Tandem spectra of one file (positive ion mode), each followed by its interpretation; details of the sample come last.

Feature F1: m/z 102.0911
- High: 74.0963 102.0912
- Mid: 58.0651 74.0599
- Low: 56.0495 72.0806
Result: The ion is C5H12NO+. Confidence 1.00. RT = 25.1 min.
Fragment ions: m/z 56.0495 C3H6N+; m/z 58.0651 C3H8N+; m/z 72.0806 C4H10N+; m/z 74.0599 C3H8NO+; m/z 74.0963 C4H12N+; m/z 102.0912 C5H12NO+ precursor

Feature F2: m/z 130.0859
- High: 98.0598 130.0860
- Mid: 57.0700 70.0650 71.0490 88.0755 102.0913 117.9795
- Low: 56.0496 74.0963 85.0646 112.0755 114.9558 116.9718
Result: The ion is C6H12NO2+. Confidence 1.00. RT = 25.9 min.
Fragment ions: m/z 56.0496 C3H6N+; m/z 57.0700 C4H9+; m/z 70.0650 C4H8N+; m/z 71.0490 C4H7O+; m/z 74.0963 C4H12N+; m/z 85.0646 C5H9O+; m/z 88.0755 C4H10NO+; m/z 98.0598 C5H8NO+; m/z 102.0913 C5H12NO+; m/z 112.0755 C6H10NO+; m/z 130.0860 C6H12NO2+ precursor

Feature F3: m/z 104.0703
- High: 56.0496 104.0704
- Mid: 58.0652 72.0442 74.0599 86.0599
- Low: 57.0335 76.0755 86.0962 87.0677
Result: The ion is C4H10NO2+. Confidence 1.00. RT = 25.8 min.
Fragment ions: m/z 56.0496 C3H6N+; m/z 57.0335 C3H5O+; m/z 58.0652 C3H8N+; m/z 72.0442 C3H6NO+; m/z 74.0599 C3H8NO+; m/z 76.0755 C3H10NO+; m/z 86.0599 C4H8NO+; m/z 104.0704 C4H10NO2+ precursor

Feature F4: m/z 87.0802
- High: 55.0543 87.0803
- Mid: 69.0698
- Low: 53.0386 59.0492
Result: C5H11O+; most likely C5H10O as [M+H]+. No structure assigned. Class: Organooxygen compounds. Confidence 1.00. RT = 25.0 min.
Fragment ions: m/z 55.0543 C4H7+; m/z 59.0492 C3H7O+; m/z 69.0698 C5H9+; m/z 87.0803 C5H11O+ precursor
Ranked candidates for C5H10O [M+H]+: Pentanal, CCCCC=O: 0.06; 2-Pentanone, CCCC(C)=O: 0.05; Isovaleraldehyde, CC(C)CC=O: 0.05; other: 0.84

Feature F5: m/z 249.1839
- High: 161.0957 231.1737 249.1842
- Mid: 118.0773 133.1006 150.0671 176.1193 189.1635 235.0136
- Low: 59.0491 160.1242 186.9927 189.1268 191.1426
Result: Ion formula probably C16H25O2+. Confidence 0.86. RT = 25.7 min.
Fragment ions: m/z 133.1006 C10H13+; m/z 150.0671 C9H10O2+•; m/z 161.0957 C11H13O+; m/z 189.1635 C14H21+; m/z 191.1426 C13H19O+; m/z 231.1737 C16H23O+; m/z 249.1842 C16H25O2+ precursor

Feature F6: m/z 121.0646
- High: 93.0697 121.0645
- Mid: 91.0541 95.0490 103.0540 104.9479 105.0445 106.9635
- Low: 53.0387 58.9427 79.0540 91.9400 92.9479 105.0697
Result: The ion is C8H9O+. Possibly formed in the source. Confidence 1.00. RT = 25.9 min.
Fragment ions: m/z 53.0387 C4H5+; m/z 79.0540 C6H7+; m/z 91.0541 C7H7+; m/z 93.0697 C7H9+; m/z 95.0490 C6H7O+; m/z 103.0540 C8H7+; m/z 121.0645 C8H9O+ precursor

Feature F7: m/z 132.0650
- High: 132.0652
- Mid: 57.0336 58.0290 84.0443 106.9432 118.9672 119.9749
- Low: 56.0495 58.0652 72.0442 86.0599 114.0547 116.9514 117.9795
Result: The ion is C5H10NO3+. Confidence 0.99. RT = 25.2 min.
Fragment ions: m/z 56.0495 C3H6N+; m/z 57.0336 C3H5O+; m/z 58.0290 C2H4NO+; m/z 58.0652 C3H8N+; m/z 72.0442 C3H6NO+; m/z 84.0443 C4H6NO+; m/z 86.0599 C4H8NO+; m/z 114.0547 C5H8NO2+; m/z 132.0652 C5H10NO3+ precursor
Ranked candidates for C5H9NO3 [M+H]+: [2-(hydroxymethyl)-4,5-dihydro-1,3-oxazol-4-yl]methanol, OCC1=NC(CO)CO1: 0.14; 2-(hydroxymethyl)-3,4-dihydro-2H-pyrrole-3,4-diol, OCC1N=CC(O)C1O: 0.10; [4-(hydroxymethyl)-5H-1,3-oxazol-4-yl]methanol, OCC1(CO)COC=N1: 0.05; other: 0.71

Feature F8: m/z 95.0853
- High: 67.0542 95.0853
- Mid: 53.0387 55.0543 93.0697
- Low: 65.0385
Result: The ion is C7H11+. Possibly formed in the source. Confidence 1.00. RT = 26.1 min.
Fragment ions: m/z 53.0387 C4H5+; m/z 55.0543 C4H7+; m/z 65.0385 C5H5+; m/z 67.0542 C5H7+; m/z 95.0853 C7H11+ precursor

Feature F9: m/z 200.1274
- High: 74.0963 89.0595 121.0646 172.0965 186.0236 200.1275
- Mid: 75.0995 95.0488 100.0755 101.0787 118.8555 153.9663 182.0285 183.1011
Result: The ion is C10H18NO3+. Confidence 0.99. RT = 26.0 min.
Fragment ions: m/z 89.0595 C4H9O2+; m/z 95.0488 C6H7O+; m/z 121.0646 C8H9O+; m/z 172.0965 C8H14NO3+; m/z 183.1011 C10H15O3+; m/z 200.1275 C10H18NO3+ precursor

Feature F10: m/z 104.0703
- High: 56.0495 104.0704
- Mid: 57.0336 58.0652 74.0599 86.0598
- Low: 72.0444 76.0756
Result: The ion is C4H10NO2+. Confidence 1.00. RT = 25.3 min.
Fragment ions: m/z 56.0495 C3H6N+; m/z 57.0336 C3H5O+; m/z 58.0652 C3H8N+; m/z 74.0599 C3H8NO+; m/z 86.0598 C4H8NO+; m/z 104.0704 C4H10NO2+ precursor

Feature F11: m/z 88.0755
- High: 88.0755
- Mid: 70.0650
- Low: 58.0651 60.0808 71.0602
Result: C4H10NO+; most likely C4H9NO as [M+H]+. No structure assigned. Confidence 0.98. RT = 24.9 min.
Fragment ions: m/z 60.0808 C3H10N+; m/z 70.0650 C4H8N+; m/z 88.0755 C4H10NO+ precursor
Ranked candidates for C4H9NO [M+H]+: Morpholine, C1COCCN1: 0.32; 2-(1-Aziridinyl)ethanol, OCCN1CC1: 0.09; Dimethylacetamide, CC(=O)N(C)C: 0.04; other: 0.55

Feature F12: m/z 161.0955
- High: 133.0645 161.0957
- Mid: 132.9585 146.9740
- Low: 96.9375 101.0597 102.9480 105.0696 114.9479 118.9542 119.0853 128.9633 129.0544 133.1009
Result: The ion is C11H13O+. Confidence 0.97. RT = 26.0 min.
Fragment ions: m/z 105.0696 C8H9+; m/z 119.0853 C9H11+; m/z 133.0645 C9H9O+; m/z 133.1009 C10H13+; m/z 161.0957 C11H13O+ precursor

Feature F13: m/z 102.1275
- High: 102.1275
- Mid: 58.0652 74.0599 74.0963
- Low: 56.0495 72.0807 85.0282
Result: C6H16N+; most likely C6H15N as [M+H]+. No structure assigned. Confidence 0.95. RT = 25.2 min.
Fragment ions: m/z 58.0652 C3H8N+; m/z 72.0807 C4H10N+; m/z 74.0963 C4H12N+; m/z 102.1275 C6H16N+ precursor
Ranked candidates for C6H15N [M+H]+: Triethylamine, CCN(CC)CC: 0.43; other: 0.57

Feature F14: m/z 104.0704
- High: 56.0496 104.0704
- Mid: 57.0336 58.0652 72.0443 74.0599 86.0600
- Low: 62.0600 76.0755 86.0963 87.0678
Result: The ion is C4H10NO2+. Confidence 1.00. RT = 25.6 min.
Fragment ions: m/z 56.0496 C3H6N+; m/z 57.0336 C3H5O+; m/z 58.0652 C3H8N+; m/z 72.0443 C3H6NO+; m/z 74.0599 C3H8NO+; m/z 86.0600 C4H8NO+; m/z 104.0704 C4H10NO2+ precursor

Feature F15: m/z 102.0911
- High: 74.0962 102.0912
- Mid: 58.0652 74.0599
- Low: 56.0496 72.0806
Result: The ion is C5H12NO+. Confidence 0.94. RT = 24.9 min.
Fragment ions: m/z 56.0496 C3H6N+; m/z 58.0652 C3H8N+; m/z 72.0806 C4H10N+; m/z 74.0599 C3H8NO+; m/z 74.0962 C4H12N+; m/z 102.0912 C5H12NO+ precursor

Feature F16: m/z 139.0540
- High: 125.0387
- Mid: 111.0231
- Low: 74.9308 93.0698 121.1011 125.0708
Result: Precursor ion composition C11H7+; no structure assigned. RT = 25.0 min

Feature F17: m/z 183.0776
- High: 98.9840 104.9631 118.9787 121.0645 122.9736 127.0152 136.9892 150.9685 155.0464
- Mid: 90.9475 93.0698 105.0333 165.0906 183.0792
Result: The ion is C11H12NaO+. This ion alone may not settle the call. Confidence 0.95. RT = 25.8 min.
Fragment ions: m/z 93.0698 C7H9+; m/z 105.0333 C7H5O+; m/z 121.0645 C8H9O+; m/z 127.0152 C7H4NaO+; m/z 155.0464 C9H8NaO+; m/z 183.0792 C11H12NaO+ precursor

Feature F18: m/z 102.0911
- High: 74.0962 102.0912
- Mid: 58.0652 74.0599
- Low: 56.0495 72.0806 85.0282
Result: The ion is C5H12NO+. Confidence 1.00. RT = 25.2 min.
Fragment ions: m/z 56.0495 C3H6N+; m/z 58.0652 C3H8N+; m/z 72.0806 C4H10N+; m/z 74.0599 C3H8NO+; m/z 74.0962 C4H12N+; m/z 102.0912 C5H12NO+ precursor

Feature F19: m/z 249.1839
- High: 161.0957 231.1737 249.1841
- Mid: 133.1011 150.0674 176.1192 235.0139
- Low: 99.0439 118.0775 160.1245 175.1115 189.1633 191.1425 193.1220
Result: Ion formula probably C16H25O2+. Confidence 0.86. RT = 25.9 min.
Fragment ions: m/z 133.1011 C10H13+; m/z 150.0674 C9H10O2+•; m/z 161.0957 C11H13O+; m/z 189.1633 C14H21+; m/z 231.1737 C16H23O+; m/z 249.1841 C16H25O2+ precursor

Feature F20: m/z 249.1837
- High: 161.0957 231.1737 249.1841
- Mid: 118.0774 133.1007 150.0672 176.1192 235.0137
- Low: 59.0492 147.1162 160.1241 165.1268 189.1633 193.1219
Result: Ion formula probably C16H25O2+. Confidence 0.86. RT = 26.1 min.
Fragment ions: m/z 133.1007 C10H13+; m/z 150.0672 C9H10O2+•; m/z 161.0957 C11H13O+; m/z 231.1737 C16H23O+; m/z 249.1841 C16H25O2+ precursor

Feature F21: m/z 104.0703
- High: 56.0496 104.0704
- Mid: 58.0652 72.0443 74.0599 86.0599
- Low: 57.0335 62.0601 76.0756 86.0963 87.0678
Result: The ion is C4H10NO2+. Confidence 1.00. RT = 25.4 min.
Fragment ions: m/z 56.0496 C3H6N+; m/z 57.0335 C3H5O+; m/z 58.0652 C3H8N+; m/z 72.0443 C3H6NO+; m/z 74.0599 C3H8NO+; m/z 86.0599 C4H8NO+; m/z 104.0704 C4H10NO2+ precursor

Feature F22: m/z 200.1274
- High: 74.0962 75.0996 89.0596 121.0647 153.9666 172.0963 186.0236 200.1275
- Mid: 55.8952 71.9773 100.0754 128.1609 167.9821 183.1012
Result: The ion is C10H18NO3+. Class: Phenol ethers. Confidence 0.99. RT = 25.6 min.
Fragment ions: m/z 89.0596 C4H9O2+; m/z 121.0647 C8H9O+; m/z 172.0963 C8H14NO3+; m/z 183.1012 C10H15O3+; m/z 200.1275 C10H18NO3+ precursor

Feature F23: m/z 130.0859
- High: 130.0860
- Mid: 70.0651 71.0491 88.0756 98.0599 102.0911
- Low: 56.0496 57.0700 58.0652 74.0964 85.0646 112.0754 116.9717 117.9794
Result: The ion is C6H12NO2+. Confidence 1.00. RT = 26.0 min.
Fragment ions: m/z 56.0496 C3H6N+; m/z 57.0700 C4H9+; m/z 58.0652 C3H8N+; m/z 70.0651 C4H8N+; m/z 71.0491 C4H7O+; m/z 74.0964 C4H12N+; m/z 85.0646 C5H9O+; m/z 88.0756 C4H10NO+; m/z 98.0599 C5H8NO+; m/z 102.0911 C5H12NO+; m/z 112.0754 C6H10NO+; m/z 130.0860 C6H12NO2+ precursor

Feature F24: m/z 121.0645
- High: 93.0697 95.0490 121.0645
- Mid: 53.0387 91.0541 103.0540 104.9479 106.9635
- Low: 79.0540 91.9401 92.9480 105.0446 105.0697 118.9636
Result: The ion is C8H9O+. Confidence 1.00. RT = 25.7 min.
Fragment ions: m/z 53.0387 C4H5+; m/z 79.0540 C6H7+; m/z 91.0541 C7H7+; m/z 93.0697 C7H9+; m/z 95.0490 C6H7O+; m/z 103.0540 C8H7+; m/z 121.0645 C8H9O+ precursor

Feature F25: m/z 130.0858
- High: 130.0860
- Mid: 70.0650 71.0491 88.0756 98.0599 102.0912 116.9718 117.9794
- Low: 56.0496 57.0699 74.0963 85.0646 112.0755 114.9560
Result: The ion is C6H12NO2+. Confidence 1.00. RT = 25.7 min.
Fragment ions: m/z 56.0496 C3H6N+; m/z 57.0699 C4H9+; m/z 70.0650 C4H8N+; m/z 71.0491 C4H7O+; m/z 74.0963 C4H12N+; m/z 85.0646 C5H9O+; m/z 88.0756 C4H10NO+; m/z 98.0599 C5H8NO+; m/z 102.0912 C5H12NO+; m/z 112.0755 C6H10NO+; m/z 130.0860 C6H12NO2+ precursor

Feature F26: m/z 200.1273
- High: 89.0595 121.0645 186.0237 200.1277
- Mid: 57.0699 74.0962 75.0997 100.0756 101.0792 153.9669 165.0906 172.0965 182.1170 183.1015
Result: The ion is C10H18NO3+. Class: Phenol ethers. Confidence 0.99. RT = 25.8 min.
Fragment ions: m/z 57.0699 C4H9+; m/z 89.0595 C4H9O2+; m/z 121.0645 C8H9O+; m/z 165.0906 C10H13O2+; m/z 172.0965 C8H14NO3+; m/z 182.1170 C10H16NO2+; m/z 183.1015 C10H15O3+; m/z 200.1277 C10H18NO3+ precursor

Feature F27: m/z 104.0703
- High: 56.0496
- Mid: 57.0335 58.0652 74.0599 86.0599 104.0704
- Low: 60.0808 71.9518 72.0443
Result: The ion is C4H10NO2+. Confidence 1.00. RT = 25.1 min.
Fragment ions: m/z 56.0496 C3H6N+; m/z 57.0335 C3H5O+; m/z 58.0652 C3H8N+; m/z 60.0808 C3H10N+; m/z 74.0599 C3H8NO+; m/z 86.0599 C4H8NO+; m/z 104.0704 C4H10NO2+ precursor

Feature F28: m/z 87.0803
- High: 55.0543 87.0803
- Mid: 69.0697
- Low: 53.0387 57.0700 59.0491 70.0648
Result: C5H11O+; most likely C5H10O as [M+H]+. No structure assigned. Class: Organooxygen compounds. Confidence 1.00. RT = 24.8 min.
Fragment ions: m/z 55.0543 C4H7+; m/z 69.0697 C5H9+; m/z 87.0803 C5H11O+ precursor
Ranked candidates for C5H10O [M+H]+: Pentanal, CCCCC=O: 0.06; 2-Pentanone, CCCC(C)=O: 0.05; Isovaleraldehyde, CC(C)CC=O: 0.05; other: 0.84

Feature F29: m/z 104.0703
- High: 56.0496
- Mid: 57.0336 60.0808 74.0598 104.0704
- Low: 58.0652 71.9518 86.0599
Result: The ion is C4H10NO2+. Confidence 1.00. RT = 24.9 min.
Fragment ions: m/z 56.0496 C3H6N+; m/z 57.0336 C3H5O+; m/z 58.0652 C3H8N+; m/z 60.0808 C3H10N+; m/z 74.0598 C3H8NO+; m/z 86.0599 C4H8NO+; m/z 104.0704 C4H10NO2+ precursor

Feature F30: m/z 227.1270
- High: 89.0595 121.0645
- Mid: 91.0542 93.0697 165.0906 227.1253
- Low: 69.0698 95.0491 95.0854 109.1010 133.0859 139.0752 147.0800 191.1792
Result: Ion formula probably C12H19O4+. Confidence 0.82. RT = 25.7 min.
Fragment ions: m/z 89.0595 C4H9O2+; m/z 91.0542 C7H7+; m/z 93.0697 C7H9+; m/z 121.0645 C8H9O+; m/z 139.0752 C8H11O2+; m/z 165.0906 C10H13O2+; m/z 227.1253 C12H19O4+ precursor

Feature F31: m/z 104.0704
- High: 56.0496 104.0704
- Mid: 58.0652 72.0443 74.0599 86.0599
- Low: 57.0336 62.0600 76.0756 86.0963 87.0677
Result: The ion is C4H10NO2+. Confidence 1.00. RT = 26.0 min.
Fragment ions: m/z 56.0496 C3H6N+; m/z 57.0336 C3H5O+; m/z 58.0652 C3H8N+; m/z 72.0443 C3H6NO+; m/z 74.0599 C3H8NO+; m/z 86.0599 C4H8NO+; m/z 104.0704 C4H10NO2+ precursor

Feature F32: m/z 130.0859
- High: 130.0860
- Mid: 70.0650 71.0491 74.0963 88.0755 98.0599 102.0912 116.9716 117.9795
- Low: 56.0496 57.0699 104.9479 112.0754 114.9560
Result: The ion is C6H12NO2+. Confidence 1.00. RT = 25.5 min.
Fragment ions: m/z 56.0496 C3H6N+; m/z 57.0699 C4H9+; m/z 70.0650 C4H8N+; m/z 71.0491 C4H7O+; m/z 74.0963 C4H12N+; m/z 88.0755 C4H10NO+; m/z 98.0599 C5H8NO+; m/z 102.0912 C5H12NO+; m/z 112.0754 C6H10NO+; m/z 130.0860 C6H12NO2+ precursor

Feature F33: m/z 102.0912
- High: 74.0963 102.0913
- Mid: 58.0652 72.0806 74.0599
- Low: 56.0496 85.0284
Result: The ion is C5H12NO+. Confidence 1.00. RT = 25.4 min.
Fragment ions: m/z 56.0496 C3H6N+; m/z 58.0652 C3H8N+; m/z 72.0806 C4H10N+; m/z 74.0599 C3H8NO+; m/z 74.0963 C4H12N+; m/z 102.0913 C5H12NO+ precursor

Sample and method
Mass spectrometer: Q Exactive HF
Run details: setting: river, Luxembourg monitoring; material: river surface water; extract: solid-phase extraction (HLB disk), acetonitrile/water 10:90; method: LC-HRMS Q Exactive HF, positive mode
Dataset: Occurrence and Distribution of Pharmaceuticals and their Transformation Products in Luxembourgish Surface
